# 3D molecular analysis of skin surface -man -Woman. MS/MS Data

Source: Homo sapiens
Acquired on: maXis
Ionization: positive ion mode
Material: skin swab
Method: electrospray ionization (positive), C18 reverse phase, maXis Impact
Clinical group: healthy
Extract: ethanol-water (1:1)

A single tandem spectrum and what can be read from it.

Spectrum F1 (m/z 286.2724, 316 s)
[93.044/12  146.061/15  151.146/9  165.125/14  194.121/10  207.211/12[C15H27+]  208.203/10  217.196/9  224.968/9  238.252/21[C16H32N+]  239.256/10  249.249/7  250.254/18[C17H32N+]  251.267/12  263.001/9  268.262/100[C17H34NO+]  269.195/10  269.263/24  269.325/12  270.275/18  284.160/5  284.296/11]
Annotation?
The ion is C17H36NO2+. Confidence 0.95.
